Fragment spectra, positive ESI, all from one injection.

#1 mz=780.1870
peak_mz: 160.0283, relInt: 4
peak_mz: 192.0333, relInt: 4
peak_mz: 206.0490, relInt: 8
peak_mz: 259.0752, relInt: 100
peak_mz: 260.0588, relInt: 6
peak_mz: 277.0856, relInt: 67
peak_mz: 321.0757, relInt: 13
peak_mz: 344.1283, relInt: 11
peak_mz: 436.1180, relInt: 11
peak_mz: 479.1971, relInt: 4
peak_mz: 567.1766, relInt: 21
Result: Unassigned. RT 92 s.

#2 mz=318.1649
peak_mz: 60.0449, relInt: 11, ann: C2H6NO+
peak_mz: 72.0810, relInt: 25, ann: C4H10N+
peak_mz: 85.0286, relInt: 23, ann: C4H5O2+
peak_mz: 86.0965, relInt: 100, ann: C5H12N+
peak_mz: 88.0393, relInt: 13, ann: C3H6NO2+
peak_mz: 100.0393, relInt: 18, ann: C4H6NO2+
peak_mz: 102.0550, relInt: 67, ann: C4H8NO2+
peak_mz: 127.0502, relInt: 25, ann: C5H7N2O2+
peak_mz: 132.1019, relInt: 51, ann: C6H14NO2+
peak_mz: 143.0703, relInt: 29, ann: C7H11O3+
peak_mz: 143.1180, relInt: 38, ann: C7H15N2O+
peak_mz: 159.0765, relInt: 53, ann: C6H11N2O3+
peak_mz: 187.0714, relInt: 55, ann: C7H11N2O4+
peak_mz: 187.1071, relInt: 11, ann: C8H15N2O3+
peak_mz: 189.1234, relInt: 43, ann: C8H17N2O3+
peak_mz: 215.1393, relInt: 16, ann: C10H19N2O3+
peak_mz: 219.1342, relInt: 15, ann: C9H19N2O4+ loss of C4H5NO2
peak_mz: 240.1342, relInt: 24, ann: C11H18N3O3+ loss of C2H6O3
Result: Ion C13H24N3O6+, likely [M+H]+ of C13H23N3O6; structure open. Confidence 0.99. RT 93 s.

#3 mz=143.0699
peak_mz: 55.0548, relInt: 9, ann: C4H7+ loss of C3H4O3
peak_mz: 56.9653, relInt: 11
peak_mz: 69.0702, relInt: 100, ann: C5H9+ loss of C2H2O3
peak_mz: 70.0129, relInt: 9
peak_mz: 73.0651, relInt: 14, ann: C4H9O+ loss of C3H2O2
peak_mz: 79.0181, relInt: 74, ann: C5H3O+ loss of C2H8O2
peak_mz: 79.0545, relInt: 27, ann: C6H7+ loss of CH2O2 + H2O
peak_mz: 81.0337, relInt: 9, ann: C5H5O+ loss of C2H6O2
peak_mz: 84.9599, relInt: 55
peak_mz: 88.0233, relInt: 53
peak_mz: 97.0649, relInt: 23, ann: C6H9O+ loss of CH2O2
peak_mz: 97.1012, relInt: 6
peak_mz: 98.0965, relInt: 5
peak_mz: 102.9703, relInt: 15
peak_mz: 120.0237, relInt: 11
peak_mz: 120.9809, relInt: 8
peak_mz: 126.0914, relInt: 8
peak_mz: 143.0704, relInt: 29, ann: C7H11O3+ precursor
Result: The ion is C7H11O3+. May be an in-source fragment. Confidence 0.99. RT 107 s.

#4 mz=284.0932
peak_mz: 56.0509, relInt: 12
peak_mz: 74.0249, relInt: 14
peak_mz: 75.0275, relInt: 7
peak_mz: 85.0295, relInt: 7
peak_mz: 86.0966, relInt: 4, ann: C5H12N+
peak_mz: 91.0553, relInt: 13
peak_mz: 146.0601, relInt: 9, ann: C9H8NO+
peak_mz: 149.0266, relInt: 5, ann: C5H9O3S+
peak_mz: 153.0478, relInt: 4
peak_mz: 166.0534, relInt: 27, ann: C5H12NO3S+
peak_mz: 174.0914, relInt: 34, ann: C11H12NO+
peak_mz: 178.0862, relInt: 5, ann: C10H12NO2+
peak_mz: 188.0706, relInt: 13, ann: C11H10NO2+ loss of C2H8O2S
peak_mz: 194.0269, relInt: 8, ann: C9H8NO2S+ loss of C4H10O2
peak_mz: 197.1285, relInt: 7
peak_mz: 220.0970, relInt: 100, ann: C12H14NO3+ loss of CH4OS
peak_mz: 221.0994, relInt: 4
Result: Ion C13H18NO4S+, likely [M+H]+ of C13H17NO4S; structure open. Confidence 0.96. RT 113 s.
Candidates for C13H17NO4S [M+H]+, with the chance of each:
4-methylsulfinyl-2-[(2-phenylacetyl)amino]butanoic acid, CS(=O)CCC(NC(=O)Cc1ccccc1)C(=O)O (in silico) (0.22)
other (0.78)

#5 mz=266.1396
peak_mz: 60.0813, relInt: 6, ann: C3H10N+
peak_mz: 84.0445, relInt: 12
peak_mz: 85.0285, relInt: 100, ann: C4H5O2+
peak_mz: 91.0543, relInt: 10
peak_mz: 105.0335, relInt: 7, ann: C7H5O+
peak_mz: 129.0658, relInt: 6
peak_mz: 130.0499, relInt: 52
peak_mz: 131.0534, relInt: 5
peak_mz: 136.0757, relInt: 7
peak_mz: 147.0764, relInt: 6
peak_mz: 207.0652, relInt: 19, ann: C11H11O4+ loss of C3H9N
peak_mz: 266.1382, relInt: 30, ann: C14H20NO4+ precursor
Result: [M]+ of C14H20NO4. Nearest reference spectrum Benzoyl-carnitine, C[N+](C)(C)CC(CC(=O)O)OC(=O)c1ccccc1; the fit is partial, so an isomer is as likely. (Benzene and substituted derivatives). RT 113 s.

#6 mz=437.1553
peak_mz: 68.0498, relInt: 5, ann: C4H6N+
peak_mz: 85.0285, relInt: 9, ann: C4H5O2+
peak_mz: 86.0601, relInt: 13, ann: C4H8NO+
peak_mz: 120.0808, relInt: 34, ann: C8H10N+
peak_mz: 141.0183, relInt: 17, ann: C6H5O4+
peak_mz: 215.1180, relInt: 8, ann: C13H15N2O+
peak_mz: 232.9856, relInt: 7
peak_mz: 261.1232, relInt: 100, ann: C14H17N2O3+
peak_mz: 262.1269, relInt: 6
Result: Ion C20H25N2O9+, likely [M+H]+ of C20H24N2O9; structure open. Likely class: Organooxygen compounds. Confidence 0.99. RT 114 s.
Candidates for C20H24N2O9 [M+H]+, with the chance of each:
O=C(O)C1OC(OC2CC3C(=O)NC(Cc4ccccc4)C(=O)N3C2)C(O)C(O)C1O (in silico) (0.19)
other (0.81)

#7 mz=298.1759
peak_mz: 84.0809, relInt: 3, ann: C5H10N+
peak_mz: 114.0663, relInt: 76, ann: C4H8N3O+
peak_mz: 136.0755, relInt: 3, ann: C8H10NO+
peak_mz: 164.1070, relInt: 5, ann: C10H14NO+
peak_mz: 262.1550, relInt: 13, ann: C14H20N3O2+ loss of 2 H2O
peak_mz: 269.1496, relInt: 6, ann: C13H21N2O4+ loss of CH3N
peak_mz: 280.1652, relInt: 76, ann: C14H22N3O3+ loss of H2O
peak_mz: 281.1685, relInt: 6
peak_mz: 298.1756, relInt: 100, ann: C14H24N3O4+ precursor
Result: Ion formula probably C14H24N3O4+. Another ion of the same compound would help confirm this. Confidence 0.53. RT 121 s.

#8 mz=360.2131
peak_mz: 72.0811, relInt: 5, ann: C4H10N+
peak_mz: 86.0965, relInt: 27, ann: C5H12N+
peak_mz: 102.0550, relInt: 15, ann: C4H8NO2+
peak_mz: 155.1179, relInt: 6, ann: C8H15N2O+
peak_mz: 156.1020, relInt: 7, ann: C8H14NO2+
peak_mz: 170.1176, relInt: 24, ann: C9H16NO2+
peak_mz: 201.1234, relInt: 13, ann: C9H17N2O3+
peak_mz: 215.1392, relInt: 100, ann: C10H19N2O3+
peak_mz: 216.1426, relInt: 5
peak_mz: 243.1339, relInt: 16, ann: C11H19N2O4+
Result: Ion C16H30N3O6+, likely [M+H]+ of C16H29N3O6; structure open. Confidence 0.97. RT 123 s.

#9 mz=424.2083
peak_mz: 86.0965, relInt: 20, ann: C5H12N+
peak_mz: 102.0550, relInt: 10, ann: C4H8NO2+
peak_mz: 136.0757, relInt: 5, ann: C8H10NO+
peak_mz: 155.1180, relInt: 6, ann: C8H15N2O+
peak_mz: 156.1021, relInt: 4, ann: C8H14NO2+
peak_mz: 170.1176, relInt: 24, ann: C9H16NO2+
peak_mz: 182.0812, relInt: 5, ann: C9H12NO3+
peak_mz: 198.1125, relInt: 4, ann: C10H16NO3+
peak_mz: 215.1393, relInt: 100, ann: C10H19N2O3+
peak_mz: 243.1339, relInt: 18, ann: C11H19N2O4+
Result: Ion C20H30N3O7+, likely [M+H]+ of C20H29N3O7; structure open. Likely class: Polypeptides. Confidence 0.96. RT 127 s.

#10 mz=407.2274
peak_mz: 81.0701, relInt: 15, ann: C6H9+
peak_mz: 83.0857, relInt: 6, ann: C6H11+
peak_mz: 85.0649, relInt: 9, ann: C5H9O+
peak_mz: 93.0699, relInt: 7, ann: C7H9+
peak_mz: 95.0856, relInt: 28, ann: C7H11+
peak_mz: 99.0805, relInt: 7, ann: C6H11O+
peak_mz: 107.0856, relInt: 19, ann: C8H11+
peak_mz: 109.1013, relInt: 11, ann: C8H13+
peak_mz: 121.1012, relInt: 31, ann: C9H13+
peak_mz: 135.1168, relInt: 11, ann: C10H15+
peak_mz: 137.1325, relInt: 6, ann: C10H17+
peak_mz: 141.0182, relInt: 8, ann: C6H5O4+
peak_mz: 177.1638, relInt: 100, ann: C13H21+
peak_mz: 183.1745, relInt: 6, ann: C12H23O+
peak_mz: 195.1382, relInt: 6, ann: C12H19O2+
peak_mz: 195.1743, relInt: 52, ann: C13H23O+
peak_mz: 213.1849, relInt: 10, ann: C13H25O2+
peak_mz: 231.1955, relInt: 20, ann: C13H27O3+
Result: Ion C19H35O9+, likely [M+H]+ of C19H34O9; structure open. Confidence 0.97. RT 131 s.

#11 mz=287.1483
peak_mz: 81.0701, relInt: 31, ann: C6H9+
peak_mz: 91.0543, relInt: 27, ann: C7H7+
peak_mz: 93.0700, relInt: 29, ann: C7H9+
peak_mz: 105.0699, relInt: 29, ann: C8H9+
peak_mz: 121.0649, relInt: 32, ann: C8H9O+
peak_mz: 123.0804, relInt: 37, ann: C8H11O+
peak_mz: 129.0547, relInt: 52, ann: C6H9O3+
peak_mz: 131.0856, relInt: 32, ann: C10H11+
peak_mz: 145.1013, relInt: 39, ann: C11H13+
peak_mz: 149.0962, relInt: 29, ann: C10H13O+
peak_mz: 159.1170, relInt: 29, ann: C12H15+
peak_mz: 169.1012, relInt: 63, ann: C13H13+
peak_mz: 173.0962, relInt: 30, ann: C12H13O+
peak_mz: 187.1118, relInt: 100, ann: C13H15O+
peak_mz: 205.1224, relInt: 53, ann: C13H17O2+ loss of CH6O4
peak_mz: 215.1070, relInt: 78, ann: C14H15O2+ loss of H8O4
peak_mz: 233.1174, relInt: 66, ann: C14H17O3+ loss of 3 H2O
peak_mz: 251.1278, relInt: 48, ann: C14H19O4+ loss of 2 H2O
Result: Ion C14H23O6+, likely [M+H]+ of C14H22O6; structure open. Confidence 0.90. RT 140 s.

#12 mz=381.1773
peak_mz: 81.0700, relInt: 7, ann: C6H9+
peak_mz: 107.0856, relInt: 7, ann: C8H11+
peak_mz: 109.1013, relInt: 16, ann: C8H13+
peak_mz: 114.0664, relInt: 5
peak_mz: 123.1168, relInt: 10, ann: C9H15+
peak_mz: 133.1012, relInt: 24, ann: C10H13+
peak_mz: 141.0182, relInt: 7, ann: C6H5O4+
peak_mz: 141.1274, relInt: 48, ann: C9H17O+
peak_mz: 151.1119, relInt: 18, ann: C10H15O+
peak_mz: 169.1224, relInt: 100, ann: C10H17O2+
peak_mz: 170.1259, relInt: 7
peak_mz: 187.1326, relInt: 10, ann: C10H19O3+
Result: Ion C16H29O10+, likely [M+H]+ of C16H28O10; structure open. Confidence 0.98. RT 147 s.

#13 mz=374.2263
peak_mz: 86.0965, relInt: 28, ann: C5H12N+
peak_mz: 102.0550, relInt: 13, ann: C4H8NO2+
peak_mz: 155.1179, relInt: 7, ann: C8H15N2O+
peak_mz: 156.1021, relInt: 5, ann: C8H14NO2+
peak_mz: 170.1176, relInt: 25, ann: C9H16NO2+
peak_mz: 198.1124, relInt: 4, ann: C10H16NO3+
peak_mz: 215.1393, relInt: 100, ann: C10H19N2O3+
peak_mz: 216.1427, relInt: 5
peak_mz: 243.1339, relInt: 16, ann: C11H19N2O4+
Result: Ion C17H32N3O6+, likely [M+H]+ of C17H31N3O6; structure open. Confidence 0.96. RT 148 s.

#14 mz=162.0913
peak_mz: 60.0813, relInt: 6
peak_mz: 80.0497, relInt: 5, ann: C5H6N+ loss of C5H6O
peak_mz: 84.9599, relInt: 6
peak_mz: 91.0543, relInt: 7, ann: C7H7+ loss of C3H5NO
peak_mz: 103.0391, relInt: 9
peak_mz: 105.0336, relInt: 100, ann: C7H5O+ loss of C3H7N
peak_mz: 105.0698, relInt: 7, ann: C8H9+ loss of C2H3NO
peak_mz: 107.0855, relInt: 4, ann: C8H11+ loss of C2HNO
peak_mz: 117.0699, relInt: 13, ann: C9H9+ loss of CH3NO
peak_mz: 118.0652, relInt: 11, ann: C8H8N+ loss of C2H4O
peak_mz: 119.0855, relInt: 4, ann: C9H11+ loss of HNCO
peak_mz: 134.0600, relInt: 7, ann: C8H8NO+ loss of C2H4
peak_mz: 134.0964, relInt: 61, ann: C9H12N+ loss of CO
peak_mz: 135.0805, relInt: 5, ann: C9H11O+ loss of HCN
peak_mz: 139.9822, relInt: 9
peak_mz: 162.0914, relInt: 53, ann: C10H12NO+ precursor
Result: The ion is C10H12NO+. Confidence 1.00. RT 153 s.

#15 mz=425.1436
peak_mz: 85.0285, relInt: 29, ann: C4H5O2+
peak_mz: 95.0856, relInt: 25, ann: C7H11+
peak_mz: 113.0961, relInt: 30, ann: C7H13O+
peak_mz: 135.1168, relInt: 19, ann: C10H15+
peak_mz: 141.0182, relInt: 25, ann: C6H5O4+
peak_mz: 149.0962, relInt: 18, ann: C10H13O+
peak_mz: 165.0547, relInt: 25, ann: C9H9O3+
peak_mz: 177.1274, relInt: 22, ann: C12H17O+
peak_mz: 180.1019, relInt: 38
peak_mz: 189.0911, relInt: 30, ann: C12H13O2+
peak_mz: 195.1380, relInt: 34, ann: C12H19O2+
peak_mz: 203.1066, relInt: 50, ann: C13H15O2+
peak_mz: 207.1017, relInt: 100, ann: C12H15O3+
peak_mz: 221.1174, relInt: 22, ann: C13H17O3+
peak_mz: 231.1017, relInt: 47, ann: C14H15O3+
peak_mz: 249.1115, relInt: 46, ann: C14H17O4+
peak_mz: 267.1224, relInt: 22, ann: C14H19O5+
peak_mz: 425.1428, relInt: 28, ann: C20H25O10+ precursor
Result: The ion is C20H25O10+. Confidence 0.91. RT 163 s.

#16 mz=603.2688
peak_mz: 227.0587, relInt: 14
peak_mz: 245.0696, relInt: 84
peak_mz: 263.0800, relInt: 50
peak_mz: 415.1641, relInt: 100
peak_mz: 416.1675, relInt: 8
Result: Unassigned. RT 167 s.

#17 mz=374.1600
peak_mz: 81.0700, relInt: 14, ann: C6H9+
peak_mz: 85.0285, relInt: 12, ann: C4H5O2+
peak_mz: 93.0700, relInt: 20, ann: C7H9+
peak_mz: 95.0855, relInt: 11, ann: C7H11+
peak_mz: 105.0700, relInt: 14, ann: C8H9+
peak_mz: 119.0856, relInt: 13, ann: C9H11+
peak_mz: 133.1012, relInt: 12, ann: C10H13+
peak_mz: 145.1013, relInt: 12, ann: C11H13+
peak_mz: 147.1169, relInt: 28, ann: C11H15+
peak_mz: 161.1325, relInt: 20, ann: C12H17+
peak_mz: 171.1169, relInt: 20, ann: C13H15+
peak_mz: 189.1274, relInt: 30, ann: C13H17O+
peak_mz: 194.0811, relInt: 12, ann: C10H12NO3+
peak_mz: 207.1381, relInt: 100, ann: C13H19O2+
peak_mz: 217.1225, relInt: 26, ann: C14H17O2+
peak_mz: 235.1328, relInt: 33, ann: C14H19O3+
peak_mz: 253.1431, relInt: 17, ann: C14H21O4+
peak_mz: 374.1632, relInt: 28, ann: C20H24NO6+ precursor
Result: Ion formula probably C20H24NO6+. Another ion of the same compound would help confirm this. Confidence 0.79. RT 168 s.

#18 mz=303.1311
peak_mz: 81.0700, relInt: 1, ann: C6H9+
peak_mz: 85.0286, relInt: 1, ann: C4H5O2+
peak_mz: 93.0701, relInt: 1, ann: C7H9+
peak_mz: 95.0855, relInt: 1, ann: C7H11+
peak_mz: 165.0914, relInt: 1, ann: C10H13O2+
peak_mz: 203.1432, relInt: 1
peak_mz: 215.1158, relInt: 22, ann: C11H16N2NaO+ loss of C3H4O3
peak_mz: 216.1000, relInt: 7, ann: C11H15NNaO2+ loss of C3H5NO2
peak_mz: 216.1191, relInt: 1
peak_mz: 221.1167, relInt: 1, ann: C13H17O3+ loss of CH3N2NaO
peak_mz: 229.1335, relInt: 3, ann: C14H17N2O+ loss of H3NaO3
peak_mz: 257.1283, relInt: 15
peak_mz: 258.1104, relInt: 2, ann: C13H17NNaO3+ loss of CH3NO
peak_mz: 261.1208, relInt: 5, ann: C12H18N2NaO3+ loss of C2H2O
peak_mz: 275.1359, relInt: 1, ann: C13H20N2NaO3+ loss of CO
peak_mz: 285.1236, relInt: 2
peak_mz: 303.1311, relInt: 100, ann: C14H20N2NaO4+ precursor
Result: The ion is C14H20N2NaO4+. Likely class: Carboxylic acids and derivatives. Another ion of the same compound would help confirm this. Confidence 0.96. RT 169 s.

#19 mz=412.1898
peak_mz: 83.0857, relInt: 9, ann: C6H11+
peak_mz: 85.0286, relInt: 25, ann: C4H5O2+
peak_mz: 114.0663, relInt: 14, ann: C4H8N3O+
peak_mz: 122.0965, relInt: 20, ann: C8H12N+
peak_mz: 126.0914, relInt: 20, ann: C7H12NO+
peak_mz: 132.0768, relInt: 12, ann: C4H10N3O2+
peak_mz: 145.1012, relInt: 8, ann: C11H13+
peak_mz: 166.0864, relInt: 100, ann: C9H12NO2+
peak_mz: 168.1020, relInt: 18, ann: C9H14NO2+
peak_mz: 180.0478, relInt: 46, ann: C9H10NOS+
peak_mz: 182.0635, relInt: 13, ann: C9H12NOS+
peak_mz: 198.0583, relInt: 83, ann: C9H12NO2S+
peak_mz: 200.0739, relInt: 15, ann: C9H14NO2S+
peak_mz: 269.0952, relInt: 10, ann: C12H17N2O3S+
peak_mz: 287.1056, relInt: 23, ann: C12H19N2O4S+
peak_mz: 293.1859, relInt: 12, ann: C16H25N2O3+
peak_mz: 325.1575, relInt: 9, ann: C16H25N2O3S+ loss of C3H5NO2
peak_mz: 412.1892, relInt: 37, ann: C19H30N3O5S+ precursor
Result: The ion is C19H30N3O5S+. Confidence 0.93. RT 170 s.

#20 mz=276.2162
peak_mz: 60.0449, relInt: 87, ann: C2H6NO+
peak_mz: 67.0546, relInt: 17, ann: C5H7+
peak_mz: 70.0655, relInt: 13, ann: C4H8N+
peak_mz: 81.0701, relInt: 37, ann: C6H9+
peak_mz: 93.0699, relInt: 17, ann: C7H9+
peak_mz: 95.0856, relInt: 41, ann: C7H11+
peak_mz: 107.0855, relInt: 17, ann: C8H11+
peak_mz: 109.1014, relInt: 18, ann: C8H13+
peak_mz: 119.0856, relInt: 13, ann: C9H11+
peak_mz: 121.1012, relInt: 15, ann: C9H13+
peak_mz: 133.1012, relInt: 25, ann: C10H13+
peak_mz: 152.0708, relInt: 13
peak_mz: 191.1064, relInt: 14
peak_mz: 210.1854, relInt: 14, ann: C13H24NO+ loss of CH6O3
peak_mz: 222.1855, relInt: 45, ann: C14H24NO+ loss of 3 H2O
peak_mz: 240.1959, relInt: 40, ann: C14H26NO2+ loss of 2 H2O
peak_mz: 258.2062, relInt: 63, ann: C14H28NO3+ loss of H2O
peak_mz: 276.2169, relInt: 100, ann: C14H30NO4+ precursor
Result: Ion C14H30NO4+, likely [M+H]+ of C14H29NO4; structure open. Confidence 0.93. RT 170 s.

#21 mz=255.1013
peak_mz: 81.0701, relInt: 8, ann: C6H9+
peak_mz: 93.0700, relInt: 5, ann: C7H9+
peak_mz: 95.0491, relInt: 5, ann: C6H7O+
peak_mz: 95.0855, relInt: 8
peak_mz: 105.0335, relInt: 67, ann: C7H5O+
peak_mz: 105.0699, relInt: 5, ann: C8H9+
peak_mz: 107.0855, relInt: 7, ann: C8H11+
peak_mz: 159.1170, relInt: 6
peak_mz: 173.1326, relInt: 9
peak_mz: 177.0546, relInt: 12, ann: C10H9O3+ loss of C6H6
peak_mz: 191.1432, relInt: 7
peak_mz: 194.0726, relInt: 5
peak_mz: 201.1275, relInt: 8
peak_mz: 209.0963, relInt: 100, ann: C15H13O+ loss of CH2O2
peak_mz: 210.0994, relInt: 6
peak_mz: 219.1382, relInt: 17
peak_mz: 237.1488, relInt: 8
peak_mz: 255.1011, relInt: 14, ann: C16H15O3+ precursor
Result: The ion is C16H15O3+. May be an in-source fragment. Confidence 1.00. RT 172 s.

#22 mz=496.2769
peak_mz: 57.0340, relInt: 9, ann: C3H5O+
peak_mz: 81.0701, relInt: 11, ann: C6H9+
peak_mz: 93.0699, relInt: 13, ann: C7H9+
peak_mz: 99.0805, relInt: 9, ann: C6H11O+
peak_mz: 121.1012, relInt: 51, ann: C9H13+
peak_mz: 127.0754, relInt: 10, ann: C7H11O2+
peak_mz: 139.1118, relInt: 30, ann: C9H15O+
peak_mz: 141.0183, relInt: 32, ann: C6H5O4+
peak_mz: 145.0860, relInt: 10, ann: C7H13O3+
peak_mz: 149.0963, relInt: 16, ann: C10H13O+
peak_mz: 151.1120, relInt: 10, ann: C10H15O+
peak_mz: 155.1067, relInt: 11, ann: C9H15O2+
peak_mz: 159.0290, relInt: 10, ann: C6H7O5+
peak_mz: 165.0911, relInt: 8, ann: C10H13O2+
peak_mz: 167.1068, relInt: 100, ann: C10H15O2+
peak_mz: 185.1173, relInt: 51, ann: C10H17O3+
peak_mz: 249.1850, relInt: 24, ann: C16H25O2+
peak_mz: 267.1954, relInt: 22, ann: C16H27O3+
Result: Ion C22H42NO11+, likely [M+NH4]+ of C22H38O11; structure open. Confidence 0.98. RT 185 s.

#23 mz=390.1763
peak_mz: 95.0492, relInt: 5, ann: C6H7O+
peak_mz: 141.0183, relInt: 4, ann: C6H5O4+
peak_mz: 149.0234, relInt: 7, ann: C8H5O3+
peak_mz: 165.0911, relInt: 37, ann: C10H13O2+
peak_mz: 182.0938, relInt: 10
peak_mz: 197.1172, relInt: 100, ann: C11H17O3+
peak_mz: 198.1205, relInt: 6
peak_mz: 206.0674, relInt: 7
Result: Ion C17H28NO9+, likely [M+NH4]+ of C17H24O9; structure open. Likely class: Organooxygen compounds. Confidence 0.98. RT 190 s.

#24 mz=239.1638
peak_mz: 67.0546, relInt: 49, ann: C5H7+
peak_mz: 69.0702, relInt: 43, ann: C5H9+
peak_mz: 81.0701, relInt: 37, ann: C6H9+
peak_mz: 93.0700, relInt: 43, ann: C7H9+
peak_mz: 95.0856, relInt: 63, ann: C7H11+
peak_mz: 105.0700, relInt: 45, ann: C8H9+
peak_mz: 109.1012, relInt: 37, ann: C8H13+
peak_mz: 119.0856, relInt: 85, ann: C9H11+
peak_mz: 123.0804, relInt: 39, ann: C8H11O+
peak_mz: 133.1012, relInt: 49, ann: C10H13+
peak_mz: 137.0961, relInt: 36, ann: C9H13O+
peak_mz: 161.1327, relInt: 56, ann: C12H17+ loss of C2H6O3
peak_mz: 175.1482, relInt: 63, ann: C13H19+ loss of CH2O2 + H2O
peak_mz: 193.1007, relInt: 43
peak_mz: 193.1587, relInt: 53, ann: C13H21O+ loss of CH2O2
peak_mz: 203.1432, relInt: 52, ann: C14H19O+ loss of 2 H2O
peak_mz: 221.1539, relInt: 100, ann: C14H21O2+ loss of H2O
peak_mz: 239.1634, relInt: 45, ann: C14H23O3+ precursor
Result: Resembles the [M+H-H2O]+ spectrum of 5-hydroxyculmorin (CC1(C)C(O)CCC2(C)C3C(O)CC2(C)C(O)C31, m/z 237.1849); the precursor differs by +O -CH2. That gives C14H23O3+. The scaffold is a hypothesis. RT 191 s.

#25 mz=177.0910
peak_mz: 67.0546, relInt: 11, ann: C5H7+
peak_mz: 79.0545, relInt: 9, ann: C6H7+ loss of C5H6O2
peak_mz: 91.0543, relInt: 34, ann: C7H7+ loss of C4H6O2
peak_mz: 93.0700, relInt: 10, ann: C7H9+ loss of C4H4O2
peak_mz: 95.0856, relInt: 5, ann: C7H11+ loss of C4H2O2
peak_mz: 105.0700, relInt: 8, ann: C8H9+ loss of C3H4O2
peak_mz: 107.0856, relInt: 7, ann: C8H11+ loss of C3H2O2
peak_mz: 117.0699, relInt: 7, ann: C9H9+ loss of C2H4O2
peak_mz: 119.0492, relInt: 10, ann: C8H7O+ loss of C3H6O
peak_mz: 121.1012, relInt: 11, ann: C9H13+ loss of C2O2
peak_mz: 130.0652, relInt: 92
peak_mz: 131.0698, relInt: 19
peak_mz: 131.0855, relInt: 100, ann: C10H11+ loss of CH2O2
peak_mz: 133.1012, relInt: 6, ann: C10H13+ loss of CO2
peak_mz: 135.1167, relInt: 5
peak_mz: 149.0962, relInt: 7, ann: C10H13O+ loss of CO
peak_mz: 159.0806, relInt: 70, ann: C11H11O+ loss of H2O
peak_mz: 177.0907, relInt: 25, ann: C11H13O2+ precursor
Result: The ion is C11H13O2+. Confidence 1.00. RT 192 s.

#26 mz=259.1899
peak_mz: 55.0548, relInt: 26, ann: C4H7+
peak_mz: 67.0546, relInt: 35, ann: C5H7+
peak_mz: 69.0702, relInt: 36, ann: C5H9+
peak_mz: 79.0544, relInt: 24, ann: C6H7+
peak_mz: 81.0701, relInt: 59, ann: C6H9+
peak_mz: 93.0699, relInt: 66, ann: C7H9+
peak_mz: 95.0855, relInt: 66, ann: C7H11+
peak_mz: 101.0597, relInt: 29, ann: C5H9O2+
peak_mz: 107.0855, relInt: 47, ann: C8H11+
peak_mz: 109.1012, relInt: 33, ann: C8H13+
peak_mz: 121.1012, relInt: 100, ann: C9H13+
peak_mz: 131.0856, relInt: 24, ann: C10H11+
peak_mz: 135.1168, relInt: 36, ann: C10H15+
peak_mz: 163.1483, relInt: 31, ann: C12H19+ loss of C2H8O4
peak_mz: 177.1638, relInt: 72, ann: C13H21+ loss of CH6O4
peak_mz: 187.1481, relInt: 43, ann: C14H19+ loss of H8O4
peak_mz: 205.1588, relInt: 44, ann: C14H21O+ loss of 3 H2O
peak_mz: 223.1694, relInt: 28, ann: C14H23O2+ loss of 2 H2O
Result: Ion C14H27O4+, likely [M+H]+ of C14H26O4; structure open. Confidence 0.90. RT 203 s.

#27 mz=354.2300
peak_mz: 60.0812, relInt: 16, ann: C3H10N+
peak_mz: 67.0546, relInt: 8, ann: C5H7+
peak_mz: 81.0701, relInt: 14, ann: C6H9+
peak_mz: 85.0285, relInt: 22, ann: C4H5O2+
peak_mz: 91.0542, relInt: 10, ann: C7H7+
peak_mz: 93.0699, relInt: 8, ann: C7H9+
peak_mz: 95.0491, relInt: 9, ann: C6H7O+
peak_mz: 95.0855, relInt: 13, ann: C7H11+
peak_mz: 105.0699, relInt: 16, ann: C8H9+
peak_mz: 107.0855, relInt: 31, ann: C8H11+
peak_mz: 109.1012, relInt: 8, ann: C8H13+
peak_mz: 114.0662, relInt: 27
peak_mz: 123.1168, relInt: 8, ann: C9H15+
peak_mz: 133.1011, relInt: 48, ann: C10H13+
peak_mz: 151.1118, relInt: 30, ann: C10H15O+
peak_mz: 197.0807, relInt: 40, ann: C10H13O4+
peak_mz: 198.0842, relInt: 8
peak_mz: 354.2287, relInt: 100, ann: C19H32NO5+ precursor
Result: Ion C19H32NO5+, likely [M+H]+ of C19H31NO5; structure open. Likely class: Fatty Acyls. Confidence 0.92. RT 206 s.
Candidates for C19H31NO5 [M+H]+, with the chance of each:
CCC=CCC1C(=O)CCC1CC(=O)OC(CC(=O)[O-])C[N+](C)(C)C (in silico) (0.18)
other (0.82)

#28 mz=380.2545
peak_mz: 69.0703, relInt: 5, ann: C5H9+
peak_mz: 81.0701, relInt: 9, ann: C6H9+
peak_mz: 93.0699, relInt: 7, ann: C7H9+
peak_mz: 95.0855, relInt: 7, ann: C7H11+
peak_mz: 99.0805, relInt: 4, ann: C6H11O+
peak_mz: 107.0855, relInt: 5, ann: C8H11+
peak_mz: 114.0663, relInt: 100, ann: C4H8N3O+
peak_mz: 119.0856, relInt: 7, ann: C9H11+
peak_mz: 121.1011, relInt: 4, ann: C9H13+
peak_mz: 131.0855, relInt: 4, ann: C10H11+
peak_mz: 133.1012, relInt: 8, ann: C10H13+
peak_mz: 135.0806, relInt: 5, ann: C9H11O+
peak_mz: 145.1012, relInt: 4, ann: C11H13+
peak_mz: 151.1119, relInt: 7, ann: C10H15O+
peak_mz: 157.1017, relInt: 4, ann: C12H13+
peak_mz: 267.1953, relInt: 18, ann: C16H27O3+
peak_mz: 277.1407, relInt: 5
peak_mz: 380.2542, relInt: 60, ann: C20H34N3O4+ precursor
Result: Ion formula probably C20H34N3O4+. Confidence 0.58. RT 215 s.

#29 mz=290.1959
peak_mz: 67.0546, relInt: 14, ann: C5H7+
peak_mz: 81.0701, relInt: 22, ann: C6H9+
peak_mz: 95.0856, relInt: 15, ann: C7H11+
peak_mz: 135.1167, relInt: 15, ann: C10H15+
peak_mz: 149.1326, relInt: 38, ann: C11H17+
peak_mz: 151.0755, relInt: 24, ann: C9H11O2+
peak_mz: 159.1169, relInt: 30, ann: C12H15+
peak_mz: 163.0755, relInt: 22
peak_mz: 173.1326, relInt: 17, ann: C13H17+
peak_mz: 177.1275, relInt: 34, ann: C12H17O+
peak_mz: 191.1068, relInt: 14, ann: C12H15O2+ loss of C2H13NO3
peak_mz: 195.1380, relInt: 100, ann: C12H19O2+ loss of C2H9NO3
peak_mz: 201.1274, relInt: 23, ann: C14H17O+ loss of H11NO4
peak_mz: 209.1535, relInt: 14, ann: C13H21O2+ loss of CH7NO3
peak_mz: 213.1485, relInt: 62, ann: C12H21O3+ loss of C2H7NO2
peak_mz: 219.1382, relInt: 72, ann: C14H19O2+ loss of H9NO3
peak_mz: 237.1486, relInt: 81, ann: C14H21O3+ loss of 2 H2O + NH3
peak_mz: 255.1590, relInt: 79, ann: C14H23O4+ loss of H2O + NH3
Result: Ion C14H28NO5+, likely [M+NH4]+ of C14H24O5; structure open. Confidence 0.99. RT 217 s.
Candidates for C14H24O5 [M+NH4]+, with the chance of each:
8-[5-(carboxymethyl)oxolan-2-yl]octanoic acid, O=C(O)CCCCCCCC1CCC(CC(=O)O)O1 (0.27)
other (0.73)

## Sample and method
Source: Homo sapiens
Mass spectrometer: Q Exactive
Clinical group: healthy
Material: urine
Extract: methanol
Method: C18 positive ESI, Q Exactive
Dataset: Amerindians UrbanizationGradient
